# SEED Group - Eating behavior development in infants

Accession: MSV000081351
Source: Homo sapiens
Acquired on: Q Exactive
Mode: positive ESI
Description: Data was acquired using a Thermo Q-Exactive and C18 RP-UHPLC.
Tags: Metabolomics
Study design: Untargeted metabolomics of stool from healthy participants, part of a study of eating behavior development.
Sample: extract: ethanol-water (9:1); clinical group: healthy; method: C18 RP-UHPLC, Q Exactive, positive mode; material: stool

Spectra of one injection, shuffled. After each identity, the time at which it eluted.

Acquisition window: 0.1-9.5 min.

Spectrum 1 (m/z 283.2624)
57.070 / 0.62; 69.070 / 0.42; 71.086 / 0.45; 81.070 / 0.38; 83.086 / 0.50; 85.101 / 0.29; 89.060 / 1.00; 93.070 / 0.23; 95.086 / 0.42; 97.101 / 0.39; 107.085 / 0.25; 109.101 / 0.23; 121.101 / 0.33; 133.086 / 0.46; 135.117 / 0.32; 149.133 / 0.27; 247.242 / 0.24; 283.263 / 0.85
Likely formula C18H34O2 ([M+H]+, ion C18H35O2+). RT = 8.5 min.
Fragment ions: 283.263 C18H35O2+ precursor; 247.242 C18H31+; 149.133 C11H17+; 135.117 C10H15+; 121.101 C9H13+; 109.101 C8H13+; 107.085 C8H11+; 97.101 C7H13+; 95.086 C7H11+; 93.070 C7H9+; 85.101 C6H13+; 83.086 C6H11+; 81.070 C6H9+; 71.086 C5H11+; 69.070 C5H9+; 57.070 C4H9+

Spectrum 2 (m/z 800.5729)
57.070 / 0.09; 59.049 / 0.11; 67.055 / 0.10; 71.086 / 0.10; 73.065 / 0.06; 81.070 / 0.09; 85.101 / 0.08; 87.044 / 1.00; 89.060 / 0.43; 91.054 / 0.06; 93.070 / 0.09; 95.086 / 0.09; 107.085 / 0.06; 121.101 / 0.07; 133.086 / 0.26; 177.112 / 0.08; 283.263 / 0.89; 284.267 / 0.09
Likely formula C40H78O14 ([M+NH4]+, ion C40H82NO14+). RT = 8.3 min.
Fragment ions: 283.263 C18H35O2+; 177.112 C8H17O4+; 121.101 C9H13+; 107.085 C8H11+; 95.086 C7H11+; 93.070 C7H9+; 91.054 C7H7+; 89.060 C4H9O2+; 87.044 C4H7O2+; 85.101 C6H13+; 81.070 C6H9+; 73.065 C4H9O+; 71.086 C5H11+; 67.055 C5H7+; 59.049 C3H7O+; 57.070 C4H9+
Candidates for C40H78O14 [M+NH4]+, with the chance of each: CCCCCCCCCCCCCCCC(=O)OCCOCCOCCOCCOCCOCCOCCOCCOCCOCCOCCOC(C)=O, p=0.45; CCCCCCCCCCCCCCCC(=O)OCCOCCOCCOCCOCCOCCOCCOCCOCCOCCOCCC(=O)OC, p=0.09; other, p=0.46

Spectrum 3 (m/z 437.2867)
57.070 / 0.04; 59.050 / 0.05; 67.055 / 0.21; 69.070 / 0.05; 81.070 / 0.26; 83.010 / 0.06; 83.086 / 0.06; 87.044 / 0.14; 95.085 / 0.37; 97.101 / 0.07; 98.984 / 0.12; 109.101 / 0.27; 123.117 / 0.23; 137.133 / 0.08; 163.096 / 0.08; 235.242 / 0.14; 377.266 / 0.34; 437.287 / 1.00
Likely formula C23H42O6 ([M+Na]+, ion C23H42NaO6+). RT = 8.1 min.
Fragment ions: 437.287 C23H42NaO6+ precursor; 377.266 C21H38NaO4+; 235.242 C17H31+; 163.096 C7H15O4+; 137.133 C10H17+; 123.117 C9H15+; 109.101 C8H13+; 97.101 C7H13+; 95.085 C7H11+; 87.044 C4H7O2+; 83.086 C6H11+; 83.010 C2H4NaO2+; 81.070 C6H9+; 69.070 C5H9+; 67.055 C5H7+; 59.050 C3H7O+; 57.070 C4H9+

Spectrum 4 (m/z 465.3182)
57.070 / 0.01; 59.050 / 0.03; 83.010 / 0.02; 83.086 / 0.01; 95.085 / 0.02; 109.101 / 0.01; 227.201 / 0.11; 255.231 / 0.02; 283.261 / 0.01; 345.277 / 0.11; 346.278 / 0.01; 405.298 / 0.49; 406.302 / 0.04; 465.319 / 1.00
Likely formula C25H46O6 ([M+Na]+, ion C25H46NaO6+). RT = 8.2 min.
Fragment ions: 465.319 C25H46NaO6+ precursor; 405.298 C23H42NaO4+; 345.277 C21H38NaO2+; 255.231 C16H31O2+; 227.201 C14H27O2+; 83.010 C2H4NaO2+; 59.050 C3H7O+

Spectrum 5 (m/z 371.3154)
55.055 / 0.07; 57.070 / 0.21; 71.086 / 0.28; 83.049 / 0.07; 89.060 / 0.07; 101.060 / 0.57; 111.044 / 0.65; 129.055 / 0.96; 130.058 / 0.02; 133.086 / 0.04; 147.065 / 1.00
Neutral formula C22H42O4 ([M+H]+); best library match Di(2-ethylhexyl) adipate, SMILES C(CCC(=O)OCC(CC)CCCC)CC(=O)OCC(CC)CCCC. RT = 8.8 min.
Fragment ions: 147.065 C6H11O4+; 129.055 C6H9O3+; 111.044 C6H7O2+; 101.060 C5H9O2+; 83.049 C5H7O+; 71.086 C5H11+; 57.070 C4H9+ (*CCCC); 55.055 C4H7+

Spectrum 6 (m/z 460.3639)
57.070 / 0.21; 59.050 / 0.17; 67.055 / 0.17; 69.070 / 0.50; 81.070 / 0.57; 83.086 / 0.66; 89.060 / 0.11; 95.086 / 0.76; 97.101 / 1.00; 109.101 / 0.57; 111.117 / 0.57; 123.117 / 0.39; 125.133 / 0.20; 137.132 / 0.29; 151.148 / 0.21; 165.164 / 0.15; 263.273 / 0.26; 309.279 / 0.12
Likely formula C25H46O6 ([M+NH4]+, ion C25H50NO6+). RT = 8.2 min.
Fragment ions: 309.279 C20H37O2+; 263.273 C19H35+; 165.164 C12H21+; 151.148 C11H19+; 137.132 C10H17+; 125.133 C9H17+; 123.117 C9H15+; 111.117 C8H15+; 109.101 C8H13+; 97.101 C7H13+; 95.086 C7H11+; 83.086 C6H11+; 81.070 C6H9+; 69.070 C5H9+; 67.055 C5H7+; 59.050 C3H7O+; 57.070 C4H9+

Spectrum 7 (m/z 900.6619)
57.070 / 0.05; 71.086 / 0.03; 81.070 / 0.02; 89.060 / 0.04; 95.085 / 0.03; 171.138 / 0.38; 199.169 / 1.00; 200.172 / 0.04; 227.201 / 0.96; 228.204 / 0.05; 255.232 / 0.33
Likely formula C46H90O15 ([M+NH4]+, ion C46H94NO15+). RT = 8.9 min.
Fragment ions: 255.232 C16H31O2+; 227.201 C14H27O2+; 199.169 C12H23O2+; 171.138 C10H19O2+; 57.070 C4H9+
Candidates for C46H90O15 [M+NH4]+, with the chance of each: CCCCCCCCCCCC(=O)OCCOCCOCCOCCOCCOCCOCCOCCOCCOCCOCCOCCOC(=O)CCCCCCCCC, p=0.48; CCCCCCCCCCCCCC(=O)OCCOCCOCCOCCOCCOCCOCCOCCOCCOCCOCCOCCOC(=O)CCCCCCC (in silico), p=0.08; other, p=0.44

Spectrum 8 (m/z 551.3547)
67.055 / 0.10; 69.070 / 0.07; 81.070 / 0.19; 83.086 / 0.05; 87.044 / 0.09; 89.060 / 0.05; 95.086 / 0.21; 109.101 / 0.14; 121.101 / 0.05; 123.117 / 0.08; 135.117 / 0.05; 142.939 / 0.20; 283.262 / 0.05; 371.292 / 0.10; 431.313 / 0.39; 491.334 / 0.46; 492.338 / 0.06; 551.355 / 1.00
Likely formula C29H52O8 ([M+Na]+, ion C29H52NaO8+). RT = 8.1 min.
Fragment ions: 551.355 C29H52NaO8+ precursor; 491.334 C27H48NaO6+; 431.313 C25H44NaO4+; 371.292 C23H40NaO2+; 135.117 C10H15+; 123.117 C9H15+; 121.101 C9H13+; 109.101 C8H13+; 95.086 C7H11+; 87.044 C4H7O2+; 83.086 C6H11+; 81.070 C6H9+; 69.070 C5H9+; 67.055 C5H7+
